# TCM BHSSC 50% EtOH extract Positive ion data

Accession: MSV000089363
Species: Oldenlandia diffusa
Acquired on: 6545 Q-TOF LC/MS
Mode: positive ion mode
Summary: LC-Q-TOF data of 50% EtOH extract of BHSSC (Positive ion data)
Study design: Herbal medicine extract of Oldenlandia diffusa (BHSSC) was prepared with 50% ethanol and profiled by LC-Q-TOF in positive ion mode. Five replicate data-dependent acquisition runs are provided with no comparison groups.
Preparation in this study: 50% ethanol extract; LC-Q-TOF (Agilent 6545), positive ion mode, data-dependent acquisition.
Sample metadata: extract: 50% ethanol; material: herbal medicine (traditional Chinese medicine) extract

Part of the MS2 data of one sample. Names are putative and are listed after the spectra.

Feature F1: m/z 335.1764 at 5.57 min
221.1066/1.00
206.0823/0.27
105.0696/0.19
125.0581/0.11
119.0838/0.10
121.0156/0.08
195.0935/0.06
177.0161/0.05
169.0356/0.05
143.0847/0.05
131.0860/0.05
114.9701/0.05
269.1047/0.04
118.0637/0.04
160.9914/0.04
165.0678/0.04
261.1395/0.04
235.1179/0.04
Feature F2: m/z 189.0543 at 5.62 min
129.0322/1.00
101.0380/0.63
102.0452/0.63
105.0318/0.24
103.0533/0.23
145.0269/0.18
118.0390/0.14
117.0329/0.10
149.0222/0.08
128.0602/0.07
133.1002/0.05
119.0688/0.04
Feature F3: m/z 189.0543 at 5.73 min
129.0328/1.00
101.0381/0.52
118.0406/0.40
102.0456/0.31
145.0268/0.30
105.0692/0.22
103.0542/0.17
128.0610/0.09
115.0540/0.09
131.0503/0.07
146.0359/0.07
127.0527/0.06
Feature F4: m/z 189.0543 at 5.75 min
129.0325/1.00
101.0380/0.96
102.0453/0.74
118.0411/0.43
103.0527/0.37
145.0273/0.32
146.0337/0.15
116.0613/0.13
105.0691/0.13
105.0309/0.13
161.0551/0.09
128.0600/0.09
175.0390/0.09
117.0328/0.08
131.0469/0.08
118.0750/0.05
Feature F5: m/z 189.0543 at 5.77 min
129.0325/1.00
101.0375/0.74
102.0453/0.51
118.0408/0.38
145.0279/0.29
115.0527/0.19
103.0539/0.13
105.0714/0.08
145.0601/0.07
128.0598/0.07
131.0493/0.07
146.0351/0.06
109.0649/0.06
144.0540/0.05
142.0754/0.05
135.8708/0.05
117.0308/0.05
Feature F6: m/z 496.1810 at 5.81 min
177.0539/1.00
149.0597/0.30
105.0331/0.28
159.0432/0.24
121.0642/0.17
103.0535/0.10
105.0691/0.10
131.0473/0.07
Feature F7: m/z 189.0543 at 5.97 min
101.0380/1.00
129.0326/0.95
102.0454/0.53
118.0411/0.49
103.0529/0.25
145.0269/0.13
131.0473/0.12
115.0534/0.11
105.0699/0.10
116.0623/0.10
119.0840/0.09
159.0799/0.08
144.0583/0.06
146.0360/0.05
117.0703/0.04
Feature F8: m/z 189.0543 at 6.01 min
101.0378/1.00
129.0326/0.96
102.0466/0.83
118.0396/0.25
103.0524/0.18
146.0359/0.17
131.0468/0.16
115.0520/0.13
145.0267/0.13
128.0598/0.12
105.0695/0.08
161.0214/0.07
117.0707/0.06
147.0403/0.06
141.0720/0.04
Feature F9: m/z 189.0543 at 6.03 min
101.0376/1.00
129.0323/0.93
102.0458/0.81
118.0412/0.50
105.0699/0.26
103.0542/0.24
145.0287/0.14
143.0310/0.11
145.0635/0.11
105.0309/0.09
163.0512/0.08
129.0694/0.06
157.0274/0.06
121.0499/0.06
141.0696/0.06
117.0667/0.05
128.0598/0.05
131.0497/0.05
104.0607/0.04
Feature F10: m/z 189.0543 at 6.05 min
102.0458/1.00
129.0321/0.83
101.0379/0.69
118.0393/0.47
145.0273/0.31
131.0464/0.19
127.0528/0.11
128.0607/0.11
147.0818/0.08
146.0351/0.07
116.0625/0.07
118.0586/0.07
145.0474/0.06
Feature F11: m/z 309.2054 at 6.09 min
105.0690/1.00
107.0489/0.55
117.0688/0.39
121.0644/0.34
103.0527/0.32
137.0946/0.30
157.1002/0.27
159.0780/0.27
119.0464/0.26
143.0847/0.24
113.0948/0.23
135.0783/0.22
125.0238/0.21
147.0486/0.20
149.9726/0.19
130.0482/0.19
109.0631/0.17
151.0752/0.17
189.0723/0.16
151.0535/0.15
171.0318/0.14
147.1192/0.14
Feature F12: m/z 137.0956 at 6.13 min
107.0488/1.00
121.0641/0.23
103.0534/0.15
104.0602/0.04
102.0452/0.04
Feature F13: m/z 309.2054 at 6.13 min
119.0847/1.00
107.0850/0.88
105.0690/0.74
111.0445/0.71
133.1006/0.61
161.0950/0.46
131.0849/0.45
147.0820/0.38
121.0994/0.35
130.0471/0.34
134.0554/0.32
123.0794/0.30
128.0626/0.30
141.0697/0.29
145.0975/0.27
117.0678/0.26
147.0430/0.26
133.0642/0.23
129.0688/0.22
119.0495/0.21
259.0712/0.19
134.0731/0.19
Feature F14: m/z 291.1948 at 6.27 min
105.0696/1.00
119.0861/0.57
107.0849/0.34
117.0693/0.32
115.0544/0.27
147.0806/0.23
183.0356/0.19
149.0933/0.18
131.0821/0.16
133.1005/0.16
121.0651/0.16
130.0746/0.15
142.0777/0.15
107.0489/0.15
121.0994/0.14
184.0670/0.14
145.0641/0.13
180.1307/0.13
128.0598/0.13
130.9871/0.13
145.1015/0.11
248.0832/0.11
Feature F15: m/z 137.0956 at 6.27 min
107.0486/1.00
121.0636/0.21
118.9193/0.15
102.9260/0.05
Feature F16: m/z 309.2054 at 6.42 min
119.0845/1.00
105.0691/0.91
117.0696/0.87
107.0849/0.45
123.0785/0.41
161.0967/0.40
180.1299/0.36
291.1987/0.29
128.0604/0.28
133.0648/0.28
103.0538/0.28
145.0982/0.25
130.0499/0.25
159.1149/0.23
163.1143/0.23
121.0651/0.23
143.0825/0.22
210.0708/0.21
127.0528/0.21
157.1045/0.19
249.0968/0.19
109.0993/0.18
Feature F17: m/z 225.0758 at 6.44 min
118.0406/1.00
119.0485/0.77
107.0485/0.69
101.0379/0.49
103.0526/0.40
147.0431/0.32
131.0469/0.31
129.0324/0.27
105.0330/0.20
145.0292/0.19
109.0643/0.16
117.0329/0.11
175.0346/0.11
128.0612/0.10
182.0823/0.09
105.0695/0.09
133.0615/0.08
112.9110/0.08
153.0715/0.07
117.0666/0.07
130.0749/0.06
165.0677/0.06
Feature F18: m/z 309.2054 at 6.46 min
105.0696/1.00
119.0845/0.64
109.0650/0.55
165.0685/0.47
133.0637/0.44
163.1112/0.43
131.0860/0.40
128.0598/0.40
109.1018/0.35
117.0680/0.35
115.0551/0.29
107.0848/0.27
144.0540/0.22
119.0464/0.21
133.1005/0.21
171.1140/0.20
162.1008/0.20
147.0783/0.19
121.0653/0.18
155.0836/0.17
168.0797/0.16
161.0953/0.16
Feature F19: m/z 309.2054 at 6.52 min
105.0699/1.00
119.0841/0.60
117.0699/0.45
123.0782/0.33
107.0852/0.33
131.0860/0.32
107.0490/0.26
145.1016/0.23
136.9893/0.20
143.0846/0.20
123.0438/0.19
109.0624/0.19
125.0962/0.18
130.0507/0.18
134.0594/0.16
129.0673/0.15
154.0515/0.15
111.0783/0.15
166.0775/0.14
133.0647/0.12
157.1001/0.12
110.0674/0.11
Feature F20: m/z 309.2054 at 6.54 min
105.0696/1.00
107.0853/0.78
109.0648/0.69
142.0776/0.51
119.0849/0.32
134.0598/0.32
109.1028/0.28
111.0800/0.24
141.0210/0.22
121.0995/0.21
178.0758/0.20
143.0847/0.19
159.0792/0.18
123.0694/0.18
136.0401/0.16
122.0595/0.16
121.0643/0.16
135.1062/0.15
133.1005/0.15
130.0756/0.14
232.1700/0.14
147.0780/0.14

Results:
F1 (335.1764): No confident match or formula.
F2 (189.0543): Ion formula C11H9O3+; adduct and structure open. (p = 1.00).
Peak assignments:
101.0380 C8H5+
102.0452 C8H6+•
103.0533 C8H7+
117.0329 C8H5O+
129.0322 C9H5O+
145.0269 C9H5O2+
149.0222 C8H5O3+
F3 (189.0543): Ion formula C11H9O3+; adduct and structure open. (p = 1.00).
Peak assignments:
101.0381 C8H5+
102.0456 C8H6+•
103.0542 C8H7+
105.0692 C8H9+
115.0540 C9H7+
118.0406 C8H6O+•
127.0527 C10H7+
129.0328 C9H5O+
145.0268 C9H5O2+
F4 (189.0543): Ion formula C11H9O3+; adduct and structure open.
Peak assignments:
101.0380 C8H5+
102.0453 C8H6+•
105.0691 C8H9+
116.0613 C9H8+•
117.0328 C8H5O+
118.0411 C8H6O+•
129.0325 C9H5O+
145.0273 C9H5O2+
175.0390 C10H7O3+
F5 (189.0543): Ion formula C11H9O3+; adduct and structure open. (p = 1.00).
Peak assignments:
101.0375 C8H5+
102.0453 C8H6+•
103.0539 C8H7+
115.0527 C9H7+
118.0408 C8H6O+•
129.0325 C9H5O+
131.0493 C9H7O+
145.0279 C9H5O2+
F6 (496.1810): Ion C23H30NO11+, likely [M+NH4]+ of C23H26O11; structure open.
Peak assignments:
103.0535 C8H7+
105.0331 C7H5O+
105.0691 C8H9+
121.0642 C8H9O+
149.0597 C9H9O2+
159.0432 C10H7O2+
177.0539 C10H9O3+
F7 (189.0543): Ion formula C11H9O3+; adduct and structure open.
Peak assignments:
101.0380 C8H5+
102.0454 C8H6+•
103.0529 C8H7+
105.0699 C8H9+
115.0534 C9H7+
116.0623 C9H8+•
118.0411 C8H6O+•
129.0326 C9H5O+
145.0269 C9H5O2+
F8 (189.0543): Ion formula C11H9O3+; adduct and structure open. This ion alone may not settle the call.
Peak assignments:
101.0378 C8H5+
102.0466 C8H6+•
105.0695 C8H9+
129.0326 C9H5O+
145.0267 C9H5O2+
146.0359 C9H6O2+•
F9 (189.0543): Ion formula C11H9O3+; adduct and structure open. (p = 1.00).
Peak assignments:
101.0376 C8H5+
102.0458 C8H6+•
103.0542 C8H7+
105.0699 C8H9+
118.0412 C8H6O+•
129.0323 C9H5O+
145.0635 C10H9O+
F10 (189.0543): Ion formula C11H9O3+; adduct and structure open. (p = 1.00).
Peak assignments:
101.0379 C8H5+
102.0458 C8H6+•
127.0528 C10H7+
128.0607 C10H8+•
129.0321 C9H5O+
145.0273 C9H5O2+
F11 (309.2054): Ion formula C18H29O4+; adduct and structure open. (p = 0.96).
Peak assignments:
103.0527 C8H7+
105.0690 C8H9+
107.0489 C7H7O+
113.0948 C7H13O+
117.0688 C9H9+
121.0644 C8H9O+
137.0946 C9H13O+
143.0847 C11H11+
151.0535 C12H7+
151.0752 C9H11O2+
157.1002 C12H13+
F12 (137.0956): Ion formula C9H13O+; adduct and structure open. (p = 0.99).
Peak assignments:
103.0534 C8H7+
107.0488 C7H7O+
121.0641 C8H9O+
F13 (309.2054): Ion formula C18H29O4+; adduct and structure open.
Peak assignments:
105.0690 C8H9+
107.0850 C8H11+
119.0495 C8H7O+
119.0847 C9H11+
123.0794 C8H11O+
129.0688 C10H9+
131.0849 C10H11+
133.0642 C9H9O+
141.0697 C11H9+
147.0430 C9H7O2+
161.0950 C11H13O+
F14 (291.1948): Ion formula C18H27O3+; adduct and structure open.
Peak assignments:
105.0696 C8H9+
107.0489 C7H7O+
107.0849 C8H11+
115.0544 C9H7+
117.0693 C9H9+
121.0651 C8H9O+
142.0777 C11H10+•
145.0641 C10H9O+
147.0806 C10H11O+
F15 (137.0956): Ion C9H13O+, likely [M+H]+ of C9H12O; structure open.
Peak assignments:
107.0486 C7H7O+
121.0636 C8H9O+
Candidates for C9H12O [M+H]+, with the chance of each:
2,3,6-Trimethylphenol, Cc1ccc(C)c(O)c1C, p=0.16
Mesitol, Cc1cc(C)c(O)c(C)c1, p=0.13
3,4,5-trimethylphenol, Cc1cc(O)cc(C)c1C, p=0.05
2,4-Dimethylanisole, COc1ccc(C)cc1C, p=0.04
2,3,5-trimethylphenol, Cc1cc(C)c(C)c(O)c1, p=0.03
something else, p=0.59
F16 (309.2054): Ion formula C18H29O4+; adduct and structure open.
Peak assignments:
103.0538 C8H7+
105.0691 C8H9+
107.0849 C8H11+
117.0696 C9H9+
119.0845 C9H11+
121.0651 C8H9O+
127.0528 C10H7+
128.0604 C10H8+•
133.0648 C9H9O+
F17 (225.0758): Ion C11H13O5+, likely [M+H]+ of C11H12O5; structure open. (p = 0.95).
Peak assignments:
101.0379 C8H5+
105.0330 C7H5O+
105.0695 C8H9+
107.0485 C7H7O+
109.0643 C7H9O+
117.0329 C8H5O+
118.0406 C8H6O+•
119.0485 C8H7O+
128.0612 C10H8+•
129.0324 C9H5O+
147.0431 C9H7O2+
F18 (309.2054): Ion formula C18H29O4+; adduct and structure open. (p = 0.98).
Peak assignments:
105.0696 C8H9+
107.0848 C8H11+
109.0650 C7H9O+
119.0845 C9H11+
133.0637 C9H9O+
161.0953 C11H13O+
163.1112 C11H15O+
165.0685 C13H9+
F19 (309.2054): Ion formula C18H29O4+; adduct and structure open.
Peak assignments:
105.0699 C8H9+
107.0490 C7H7O+
107.0852 C8H11+
117.0699 C9H9+
119.0841 C9H11+
123.0438 C7H7O2+
125.0962 C8H13O+
133.0647 C9H9O+
143.0846 C11H11+
157.1001 C12H13+
166.0775 C13H10+•
F20 (309.2054): Ion formula C18H29O4+; adduct and structure open. (p = 0.98).
Peak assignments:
105.0696 C8H9+
107.0853 C8H11+
109.0648 C7H9O+
111.0800 C7H11O+
119.0849 C9H11+
121.0643 C8H9O+
142.0776 C11H10+•
143.0847 C11H11+
159.0792 C11H11O+
